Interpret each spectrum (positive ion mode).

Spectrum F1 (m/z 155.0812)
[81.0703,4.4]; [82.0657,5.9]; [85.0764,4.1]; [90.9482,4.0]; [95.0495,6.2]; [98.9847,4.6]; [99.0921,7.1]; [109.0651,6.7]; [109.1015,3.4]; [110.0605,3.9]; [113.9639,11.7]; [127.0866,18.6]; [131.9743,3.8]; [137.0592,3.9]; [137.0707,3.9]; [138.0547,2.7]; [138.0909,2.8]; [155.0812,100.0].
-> Ion formula C7H11N2O2+; adduct and structure open. Retention 64 s.
Fragment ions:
  81.0703: C6H9+ loss of CH2N2O2
  82.0657: C5H8N+ loss of C2H3NO2
  85.0764: C4H9N2+ loss of C3H2O2
  95.0495: C6H7O+ loss of CH4N2O
  99.0921: C5H11N2+ loss of C2O2
  110.0605: C6H8NO+ loss of CH3NO
  127.0866: C6H11N2O+ loss of CO
  137.0707: C7H9N2O+ loss of H2O
  138.0547: C7H8NO2+ loss of NH3
  155.0812: C7H11N2O2+ (precursor)

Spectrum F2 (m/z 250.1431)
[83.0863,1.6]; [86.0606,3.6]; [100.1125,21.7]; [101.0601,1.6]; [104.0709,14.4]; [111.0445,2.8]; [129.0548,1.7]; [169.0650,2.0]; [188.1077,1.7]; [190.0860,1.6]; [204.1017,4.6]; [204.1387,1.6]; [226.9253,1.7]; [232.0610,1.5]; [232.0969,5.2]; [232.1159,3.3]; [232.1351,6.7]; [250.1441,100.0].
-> Ion formula C14H20NO3+; adduct and structure open. Retention 64 s.
Fragment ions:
  83.0863: C6H11+
  86.0606: C4H8NO+
  100.1125: C6H14N+
  101.0601: C5H9O2+
  104.0709: C4H10NO2+
  111.0445: C6H7O2+
  129.0548: C6H9O3+
  169.0650: C12H9O+ loss of C2H11NO2
  188.1077: C12H14NO+ loss of C2H6O2
  190.0860: C11H12NO2+ loss of C3H8O
  204.1017: C12H14NO2+ loss of C2H6O
  204.1387: C13H18NO+ loss of CH2O2
  250.1441: C14H20NO3+ (precursor)

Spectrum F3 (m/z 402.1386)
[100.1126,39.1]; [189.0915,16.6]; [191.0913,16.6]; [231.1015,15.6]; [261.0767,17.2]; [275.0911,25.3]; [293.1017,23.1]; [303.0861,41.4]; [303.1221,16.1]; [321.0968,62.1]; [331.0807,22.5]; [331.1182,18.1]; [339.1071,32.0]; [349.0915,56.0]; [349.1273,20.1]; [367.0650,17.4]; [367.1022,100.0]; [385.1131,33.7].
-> Ion formula C17H24NO10+; adduct and structure open. Retention 64 s.
Fragment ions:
  189.0915: C12H13O2+
  191.0913: C8H15O5+
  231.1015: C14H15O3+
  261.0767: C14H13O5+
  275.0911: C15H15O5+
  293.1017: C15H17O6+
  303.0861: C16H15O6+ loss of CH9NO4
  321.0968: C16H17O7+ loss of CH7NO3
  331.0807: C17H15O7+ loss of H9NO3
  339.1071: C16H19O8+ loss of CH5NO2
  349.0915: C17H17O8+ loss of 2 H2O + NH3
  367.1022: C17H19O9+ loss of H2O + NH3
  385.1131: C17H21O10+ loss of NH3

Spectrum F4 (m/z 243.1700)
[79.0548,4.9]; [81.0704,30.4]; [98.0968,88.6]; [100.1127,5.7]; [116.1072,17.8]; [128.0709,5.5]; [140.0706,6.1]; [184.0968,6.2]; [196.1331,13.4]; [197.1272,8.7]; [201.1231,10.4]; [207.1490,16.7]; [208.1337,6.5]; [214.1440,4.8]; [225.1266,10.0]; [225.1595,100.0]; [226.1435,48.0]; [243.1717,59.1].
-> Ion formula C12H23N2O3+; adduct and structure open. Retention 68 s.
Fragment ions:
  79.0548: C6H7+
  81.0704: C6H9+
  98.0968: C6H12N+
  100.1127: C6H14N+
  116.1072: C6H14NO+
  128.0709: C6H10NO2+
  140.0706: C7H10NO2+
  184.0968: C9H14NO3+ loss of C3H9N
  196.1331: C11H18NO2+ loss of CH5NO
  201.1231: C9H17N2O3+ loss of C3H6
  207.1490: C12H19N2O+ loss of 2 H2O
  208.1337: C12H18NO2+ loss of H2O + NH3
  214.1440: C11H20NO3+ loss of CH3N
  225.1595: C12H21N2O2+ loss of H2O
  226.1435: C12H20NO3+ loss of NH3
  243.1717: C12H23N2O3+ (precursor)

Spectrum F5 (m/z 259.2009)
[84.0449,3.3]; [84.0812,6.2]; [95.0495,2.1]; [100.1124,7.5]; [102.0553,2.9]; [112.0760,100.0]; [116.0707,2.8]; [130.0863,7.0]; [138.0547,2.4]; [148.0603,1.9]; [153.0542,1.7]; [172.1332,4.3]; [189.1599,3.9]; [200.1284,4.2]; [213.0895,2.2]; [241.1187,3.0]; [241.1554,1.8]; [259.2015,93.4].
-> Ion formula C13H27N2O3+; adduct and structure open. Retention 71 s.
Fragment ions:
  84.0812: C5H10N+
  100.1124: C6H14N+
  112.0760: C6H10NO+
  130.0863: C6H12NO2+
  172.1332: C9H18NO2+ loss of C4H9NO
  200.1284: C10H18NO3+ loss of C3H9N
  259.2015: C13H27N2O3+ (precursor)

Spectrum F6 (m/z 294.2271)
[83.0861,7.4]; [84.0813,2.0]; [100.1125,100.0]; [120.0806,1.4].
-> Likely formula C14H31NO5 ([M+H]+, ion C14H32NO5+). Retention 73 s.
Possible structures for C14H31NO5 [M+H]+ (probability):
  NCCCCCCOCCOCCOCCOCCO (in silico): 0.14
  something else: 0.86
Fragment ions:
  83.0861: C6H11+
  100.1125: C6H14N+

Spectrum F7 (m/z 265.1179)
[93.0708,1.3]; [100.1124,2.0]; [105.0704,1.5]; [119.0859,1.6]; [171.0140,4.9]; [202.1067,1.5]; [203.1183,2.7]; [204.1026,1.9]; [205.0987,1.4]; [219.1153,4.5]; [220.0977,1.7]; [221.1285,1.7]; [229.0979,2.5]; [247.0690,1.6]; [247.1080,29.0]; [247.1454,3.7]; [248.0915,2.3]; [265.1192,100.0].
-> Ion formula C13H17N2O4+; adduct and structure open. Retention 73 s.
Fragment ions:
  93.0708: C7H9+
  105.0704: C8H9+
  119.0859: C9H11+
  203.1183: C12H15N2O+ loss of CH2O3
  204.1026: C12H14NO2+ loss of CH3NO2
  220.0977: C12H14NO3+ loss of CH3NO
  221.1285: C12H17N2O2+ loss of CO2
  229.0979: C13H13N2O2+ loss of 2 H2O
  247.1080: C13H15N2O3+ loss of H2O
  248.0915: C13H14NO4+ loss of NH3
  265.1192: C13H17N2O4+ (precursor)

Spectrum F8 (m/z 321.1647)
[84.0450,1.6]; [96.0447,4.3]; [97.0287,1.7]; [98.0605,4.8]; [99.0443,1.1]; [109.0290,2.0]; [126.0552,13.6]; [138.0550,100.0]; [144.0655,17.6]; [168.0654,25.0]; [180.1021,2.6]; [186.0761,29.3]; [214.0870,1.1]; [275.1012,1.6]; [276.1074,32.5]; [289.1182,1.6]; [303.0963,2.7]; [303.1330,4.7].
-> Ion formula C13H25N2O7+; adduct and structure open. Class: Organooxygen compounds. Retention 84 s.
Fragment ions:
  96.0447: C5H6NO+
  98.0605: C5H8NO+
  126.0552: C6H8NO2+
  138.0550: C7H8NO2+
  144.0655: C6H10NO3+
  168.0654: C8H10NO3+
  186.0761: C8H12NO4+
  276.1074: C11H18NO7+ loss of C2H7N

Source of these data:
Source given for the study: environmental samples
MS platform: Q Exactive
Study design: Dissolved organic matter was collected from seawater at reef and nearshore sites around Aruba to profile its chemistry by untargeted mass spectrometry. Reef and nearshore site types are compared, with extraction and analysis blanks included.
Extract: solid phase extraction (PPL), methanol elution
Depth (m): 10
Method: C18 reverse phase, Q Exactive
Material: seawater dissolved organic matter
Setting: nearshore
Dataset: DOM samples from Aruba 2019
